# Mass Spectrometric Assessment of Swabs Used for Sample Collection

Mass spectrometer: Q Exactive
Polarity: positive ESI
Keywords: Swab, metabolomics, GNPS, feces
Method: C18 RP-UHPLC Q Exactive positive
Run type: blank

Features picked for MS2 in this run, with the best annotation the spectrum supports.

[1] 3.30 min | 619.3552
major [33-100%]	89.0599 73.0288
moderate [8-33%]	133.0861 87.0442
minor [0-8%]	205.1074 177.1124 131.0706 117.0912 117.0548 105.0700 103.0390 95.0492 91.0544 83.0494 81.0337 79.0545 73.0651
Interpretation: Peaks explained: 89.0599 C4H9O2+, 87.0442 C4H7O2+, 81.0337 C5H5O+, 73.0288 C3H5O2+. The ion is C27H55O15+. Likely class: Carboxylic acids and derivatives. Confidence 0.94.

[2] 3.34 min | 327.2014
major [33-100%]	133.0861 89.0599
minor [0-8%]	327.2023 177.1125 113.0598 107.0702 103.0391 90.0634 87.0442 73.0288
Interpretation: Fragments: 89.0599 C4H9O2+, 87.0442 C4H7O2+. The ion is C14H31O8+. May be an in-source fragment. Confidence 1.00.

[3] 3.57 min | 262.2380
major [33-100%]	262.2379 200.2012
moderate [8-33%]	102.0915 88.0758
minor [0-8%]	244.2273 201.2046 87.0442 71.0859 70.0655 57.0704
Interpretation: Peaks explained: 244.2273 C14H30NO2+, 200.2012 C12H26NO+, 102.0915 C5H12NO+, 88.0758 C4H10NO+, 87.0442 C4H7O2+, 70.0655 C4H8N+. The ion is C14H32NO3+. Likely class: Organonitrogen compounds. Confidence 1.00.

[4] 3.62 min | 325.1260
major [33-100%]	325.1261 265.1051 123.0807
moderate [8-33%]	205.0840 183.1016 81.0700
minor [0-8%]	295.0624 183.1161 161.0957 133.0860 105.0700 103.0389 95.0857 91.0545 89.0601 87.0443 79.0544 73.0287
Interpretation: Fragment formulas: 265.1051 C12H18NaO5+, 205.0840 C10H14NaO3+, 123.0807 C8H11O+. Ion C14H22NaO7+, likely [M+Na]+ of C14H22O7; structure open. Likely class: Carboxylic acids and derivatives. Confidence 0.98.
Structure candidates for C14H22O7 [M+Na]+, most likely first: (5,6-diacetyloxy-3,4-dimethyloxan-2-yl)methyl acetate, CC(=O)OCC1OC(OC(C)=O)C(OC(C)=O)C(C)C1C: 0.19; CC(=O)OCC(OC(C)=O)C1CCC(C(C)OC(C)=O)O1: 0.07; (3,6-diacetyloxy-4,5-dimethyloxan-2-yl)methyl acetate, CC(=O)OCC1OC(OC(C)=O)C(C)C(C)C1OC(C)=O: 0.06; (3,4-diacetyloxy-5,6-dimethyloxan-2-yl)methyl acetate, CC(=O)OCC1OC(C)C(C)C(OC(C)=O)C1OC(C)=O: 0.05; (3,5-diacetyloxy-4,6-dimethyloxan-2-yl)methyl acetate, CC(=O)OCC1OC(C)C(OC(C)=O)C(C)C1OC(C)=O: 0.05; none of these: 0.58

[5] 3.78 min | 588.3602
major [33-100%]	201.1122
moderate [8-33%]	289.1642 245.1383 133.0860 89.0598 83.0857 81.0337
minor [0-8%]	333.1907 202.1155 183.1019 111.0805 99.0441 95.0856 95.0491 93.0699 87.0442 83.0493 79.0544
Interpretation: Fragment formulas: 245.1383 C12H21O5+, 201.1122 C10H17O4+, 89.0598 C4H9O2+. Ion C26H54NO13+, likely [M+NH4]+ of C26H50O13; structure open. Likely class: Fatty Acyls. Confidence 0.96.
Structure candidates for C26H50O13 [M+NH4]+, most likely first: O=C(CCCCCCC(=O)OCCOCCOCCOCCOCCO)OCCOCCOCCOCCO (in silico): 0.19; none of these: 0.81

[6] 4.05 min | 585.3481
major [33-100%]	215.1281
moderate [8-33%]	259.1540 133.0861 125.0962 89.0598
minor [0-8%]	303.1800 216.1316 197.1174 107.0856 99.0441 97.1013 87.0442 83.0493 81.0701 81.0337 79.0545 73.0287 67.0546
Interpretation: Fragments: 215.1281 C11H19O4+, 89.0598 C4H9O2+. The ion is C27H53O13+. Confidence 0.94.

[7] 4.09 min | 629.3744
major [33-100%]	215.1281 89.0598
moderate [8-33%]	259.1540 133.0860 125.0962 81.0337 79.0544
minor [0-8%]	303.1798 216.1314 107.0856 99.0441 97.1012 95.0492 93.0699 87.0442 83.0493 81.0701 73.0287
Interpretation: Peaks explained: 215.1281 C11H19O4+, 89.0598 C4H9O2+. The ion is C29H57O14+. Confidence 0.95.

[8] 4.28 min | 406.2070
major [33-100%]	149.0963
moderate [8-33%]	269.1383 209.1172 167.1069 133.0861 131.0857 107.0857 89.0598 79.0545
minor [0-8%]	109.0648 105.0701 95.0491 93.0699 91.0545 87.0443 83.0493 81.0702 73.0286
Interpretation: Assigned ions: 269.1383 C14H21O5+, 209.1172 C12H17O3+, 167.1069 C10H15O2+, 149.0963 C10H13O+, 107.0857 C8H11+, 89.0598 C4H9O2+. Ion C18H32NO9+, likely [M+NH4]+ of C18H28O9; structure open. Confidence 0.96.
Structure candidates for C18H28O9 [M+NH4]+, most likely first: CC(=O)OCC(OC(C)=O)C1(C)CCC(C(C)(COC(C)=O)OC(C)=O)O1: 0.11; none of these: 0.89

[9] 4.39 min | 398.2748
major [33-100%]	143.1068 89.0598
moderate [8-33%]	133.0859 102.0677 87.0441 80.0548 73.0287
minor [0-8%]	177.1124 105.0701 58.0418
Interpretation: Fragment formulas: 143.1068 C8H15O2+, 89.0598 C4H9O2+, 87.0441 C4H7O2+, 73.0287 C3H5O2+. Ion C18H40NO8+, likely [M+NH4]+ of C18H36O8; structure open. Confidence 0.99.

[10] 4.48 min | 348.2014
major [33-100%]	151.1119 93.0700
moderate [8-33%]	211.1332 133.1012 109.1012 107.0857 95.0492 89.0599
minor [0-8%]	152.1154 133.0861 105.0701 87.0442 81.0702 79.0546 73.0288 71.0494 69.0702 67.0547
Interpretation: Fragments: 151.1119 C10H15O+, 93.0700 C7H9+. Ion C16H30NO7+, likely [M+NH4]+ of C16H26O7; structure open. Confidence 0.99.

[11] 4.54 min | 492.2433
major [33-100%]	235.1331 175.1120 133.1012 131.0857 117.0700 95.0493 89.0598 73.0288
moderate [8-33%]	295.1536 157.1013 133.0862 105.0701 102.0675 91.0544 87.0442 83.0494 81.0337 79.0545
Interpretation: Main product ions: 235.1331 C14H19O3+, 175.1120 C12H15O+. Ion C22H38NO11+, likely [M+NH4]+ of C22H34O11; structure open. Confidence 0.98.

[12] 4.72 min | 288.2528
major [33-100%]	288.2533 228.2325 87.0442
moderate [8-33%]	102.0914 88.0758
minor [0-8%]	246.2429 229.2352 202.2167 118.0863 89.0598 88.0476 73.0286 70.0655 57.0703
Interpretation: Assigned ions: 228.2325 C14H30NO+, 202.2167 C12H28NO+, 102.0914 C5H12NO+, 88.0758 C4H10NO+, 87.0442 C4H7O2+, 73.0286 C3H5O2+. Ion C16H34NO3+, likely [M+H]+ of C16H33NO3; structure open. Confidence 0.92.
Structure candidates for C16H33NO3 [M+H]+, most likely first: CCCCCCCCCCN(CCO)CCOC(C)=O (in silico): 0.20; none of these: 0.80

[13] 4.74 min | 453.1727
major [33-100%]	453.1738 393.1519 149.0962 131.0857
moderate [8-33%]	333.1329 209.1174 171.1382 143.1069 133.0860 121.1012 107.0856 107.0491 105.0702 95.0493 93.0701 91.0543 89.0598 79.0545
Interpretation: Assigned ions: 393.1519 C18H26NaO8+, 149.0962 C10H13O+. Ion C20H30NaO10+, likely [M+Na]+ of C20H30O10; structure open. Likely class: Carboxylic acids and derivatives. Confidence 0.91.
Structure candidates for C20H30O10 [M+Na]+, most likely first: CC(=O)OC(C)CC(CC(CC1CC(OC(C)=O)CC(=O)O1)OC(C)=O)OC(C)=O: 0.24; CC(=O)OCC1C(COC(C)=O)C(COC(C)=O)C(COC(C)=O)C1COC(C)=O: 0.08; none of these: 0.68

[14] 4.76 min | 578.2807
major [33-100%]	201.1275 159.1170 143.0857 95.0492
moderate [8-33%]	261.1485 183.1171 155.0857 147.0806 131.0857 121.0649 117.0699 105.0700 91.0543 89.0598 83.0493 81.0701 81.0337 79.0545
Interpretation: Peaks explained: 201.1275 C14H17O+, 159.1170 C12H15+, 143.0857 C11H11+, 95.0492 C6H7O+. Ion C26H44NO13+, likely [M+NH4]+ of C26H40O13; structure open. Confidence 0.88.

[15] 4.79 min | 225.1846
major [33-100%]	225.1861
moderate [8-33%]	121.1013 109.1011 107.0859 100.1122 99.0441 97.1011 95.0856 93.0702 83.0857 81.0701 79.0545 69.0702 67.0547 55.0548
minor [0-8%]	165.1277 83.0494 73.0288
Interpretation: Assigned ions: 95.0856 C7H11+, 83.0857 C6H11+, 81.0701 C6H9+, 69.0702 C5H9+. The ion is C14H25O2+. Confidence 1.00.

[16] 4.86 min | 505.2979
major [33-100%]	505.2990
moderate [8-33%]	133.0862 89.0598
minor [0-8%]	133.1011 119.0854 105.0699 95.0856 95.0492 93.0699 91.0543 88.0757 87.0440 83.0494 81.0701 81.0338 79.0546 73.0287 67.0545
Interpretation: Ion C23H46NaO10+, likely [M+Na]+ of C23H46O10; structure open. This ion alone may not settle the call. Confidence 0.92.

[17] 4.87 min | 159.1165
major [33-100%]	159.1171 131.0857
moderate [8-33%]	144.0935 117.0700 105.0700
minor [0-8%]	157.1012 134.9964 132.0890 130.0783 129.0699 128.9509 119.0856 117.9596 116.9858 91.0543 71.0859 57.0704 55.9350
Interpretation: The ion is C12H15+. Confidence 1.00.

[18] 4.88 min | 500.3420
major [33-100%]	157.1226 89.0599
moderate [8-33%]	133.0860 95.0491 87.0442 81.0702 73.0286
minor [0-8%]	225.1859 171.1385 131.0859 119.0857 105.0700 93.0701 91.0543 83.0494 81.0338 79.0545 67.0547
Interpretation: Fragments: 157.1226 C9H17O2+, 89.0599 C4H9O2+. Ion C23H50NO10+, likely [M+NH4]+ of C23H46O10; structure open. Confidence 0.97.
Structure candidates for C23H46O10 [M+NH4]+, most likely first: CCCCCCC(=O)OCCOCCOCCOCCOCCOCCOCCOCCO: 0.43; none of these: 0.57

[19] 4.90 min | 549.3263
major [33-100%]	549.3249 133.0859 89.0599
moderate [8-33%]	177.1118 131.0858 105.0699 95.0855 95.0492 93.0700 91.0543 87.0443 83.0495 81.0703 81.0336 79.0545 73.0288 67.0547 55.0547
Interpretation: Ion C25H50NaO11+, likely [M+Na]+ of C25H50O11; structure open. This ion alone may not settle the call. Confidence 0.91.

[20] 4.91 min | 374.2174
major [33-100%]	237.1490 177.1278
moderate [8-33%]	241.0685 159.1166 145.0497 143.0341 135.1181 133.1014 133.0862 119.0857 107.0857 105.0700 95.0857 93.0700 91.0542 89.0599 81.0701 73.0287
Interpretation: Fragment formulas: 237.1490 C14H21O3+, 177.1278 C12H17O+, 89.0599 C4H9O2+. Ion C18H32NO7+, likely [M+NH4]+ of C18H28O7; structure open. Confidence 0.97.

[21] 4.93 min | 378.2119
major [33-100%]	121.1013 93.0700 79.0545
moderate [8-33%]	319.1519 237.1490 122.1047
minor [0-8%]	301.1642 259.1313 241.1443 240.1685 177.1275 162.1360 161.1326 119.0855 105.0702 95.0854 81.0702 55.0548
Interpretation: Main product ions: 121.1013 C9H13+, 93.0700 C7H9+. Ion C17H32NO8+, likely [M+NH4]+ of C17H28O8; structure open. Likely class: Carboxylic acids and derivatives. Confidence 0.99.
Structure candidates for C17H28O8 [M+NH4]+, most likely first: 4,6,8-triacetyloxynonan-2-yl acetate, CC(=O)OC(C)CC(CC(CC(C)OC(C)=O)OC(C)=O)OC(C)=O: 0.21; [5-acetyloxy-3,3-bis(2-acetyloxyethyl)pentyl] acetate, CC(=O)OCCC(CCOC(C)=O)(CCOC(C)=O)CCOC(C)=O: 0.14; [(2R,3R,4R,5S)-3,4,5-triacetyloxynonan-2-yl] acetate, CCCCC(OC(C)=O)C(OC(C)=O)C(OC(C)=O)C(C)OC(C)=O: 0.06; none of these: 0.59

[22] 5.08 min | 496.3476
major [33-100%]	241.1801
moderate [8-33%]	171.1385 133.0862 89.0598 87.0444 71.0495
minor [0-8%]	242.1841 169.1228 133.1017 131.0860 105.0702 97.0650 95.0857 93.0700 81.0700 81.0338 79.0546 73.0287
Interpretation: Peaks explained: 241.1801 C14H25O3+, 89.0598 C4H9O2+. Ion C24H50NO9+, likely [M+NH4]+ of C24H46O9; structure open. Confidence 0.96.

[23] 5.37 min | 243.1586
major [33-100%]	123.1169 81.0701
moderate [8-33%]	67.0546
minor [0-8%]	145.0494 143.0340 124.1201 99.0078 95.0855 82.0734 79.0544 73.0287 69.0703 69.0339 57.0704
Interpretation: Fragments: 123.1169 C9H15+, 95.0855 C7H11+, 81.0701 C6H9+, 67.0546 C5H7+. Ion C13H23O4+, likely [M+H]+ of C13H22O4; structure open. Confidence 0.93.

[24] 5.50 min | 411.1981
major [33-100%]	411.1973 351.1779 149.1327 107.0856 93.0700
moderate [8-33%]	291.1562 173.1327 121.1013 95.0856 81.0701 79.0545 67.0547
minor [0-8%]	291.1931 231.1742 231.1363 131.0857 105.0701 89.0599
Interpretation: Fragment formulas: 351.1779 C17H28NaO6+, 149.1327 C11H17+. Ion C19H32NaO8+, likely [M+Na]+ of C19H32O8; structure open. Likely class: Carboxylic acids and derivatives. Confidence 0.97.

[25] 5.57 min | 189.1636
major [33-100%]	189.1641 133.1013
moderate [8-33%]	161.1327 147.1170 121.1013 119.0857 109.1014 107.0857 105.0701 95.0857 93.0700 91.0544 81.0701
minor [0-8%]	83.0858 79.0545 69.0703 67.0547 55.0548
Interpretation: Main product ions: 147.1170 C11H15+, 119.0857 C9H11+, 107.0857 C8H11+, 95.0857 C7H11+. The ion is C14H21+. Confidence 1.00.

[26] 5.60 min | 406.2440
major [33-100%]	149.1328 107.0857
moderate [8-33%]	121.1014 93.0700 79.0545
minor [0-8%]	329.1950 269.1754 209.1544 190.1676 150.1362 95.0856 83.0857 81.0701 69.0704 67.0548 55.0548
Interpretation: Fragments: 149.1328 C11H17+, 121.1014 C9H13+, 107.0857 C8H11+, 93.0700 C7H9+, 81.0701 C6H9+, 79.0545 C6H7+. Ion C19H36NO8+, likely [M+NH4]+ of C19H32O8; structure open. Likely class: Carboxylic acids and derivatives. Confidence 0.99.

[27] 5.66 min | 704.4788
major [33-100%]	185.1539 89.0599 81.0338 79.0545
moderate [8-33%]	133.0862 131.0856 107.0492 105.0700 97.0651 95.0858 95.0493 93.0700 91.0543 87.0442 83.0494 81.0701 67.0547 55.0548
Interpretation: Main product ions: 185.1539 C11H21O2+, 89.0599 C4H9O2+, 81.0338 C5H5O+. Ion C33H70NO14+, likely [M+NH4]+ of C33H66O14; structure open. Likely class: Fatty Acyls. Confidence 0.93.
Structure candidates for C33H66O14 [M+NH4]+, most likely first: CCCCCCCCC(=O)OCCOCCOCCOCCOCCOCCOCCOCCOCCOCCOCCOCCO: 0.43; none of these: 0.57

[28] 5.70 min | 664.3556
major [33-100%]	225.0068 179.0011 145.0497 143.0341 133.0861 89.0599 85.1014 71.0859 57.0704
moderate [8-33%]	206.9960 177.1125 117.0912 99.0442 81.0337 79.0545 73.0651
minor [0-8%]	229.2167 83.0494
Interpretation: Peaks explained: 225.0068 C6H9O7S+, 145.0497 C6H9O4+, 143.0341 C6H7O4+, 89.0599 C4H9O2+. Ion C28H58NO14S+, likely [M+NH4]+ of C28H54O14S; structure open. Likely class: Fatty Acyls. Confidence 0.92.
Structure candidates for C28H54O14S [M+NH4]+, most likely first: CCCCCCCCCCOCCOCCOCCOCCOCCOCCOCCOC(=O)CC(C(=O)O)S(=O)(=O)O (in silico): 0.05; CCCCCCCCCCOCCOCCOCCOCCOCCOCCOCCOC(=O)C(CC(=O)O)S(=O)(=O)O (in silico): 0.05; none of these: 0.90

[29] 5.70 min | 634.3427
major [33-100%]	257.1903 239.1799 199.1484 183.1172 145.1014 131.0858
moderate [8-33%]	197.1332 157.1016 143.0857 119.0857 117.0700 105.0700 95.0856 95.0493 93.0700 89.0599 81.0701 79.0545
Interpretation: Ion C30H52NO13+, likely [M+NH4]+ of C30H48O13; structure open. Confidence 0.97.
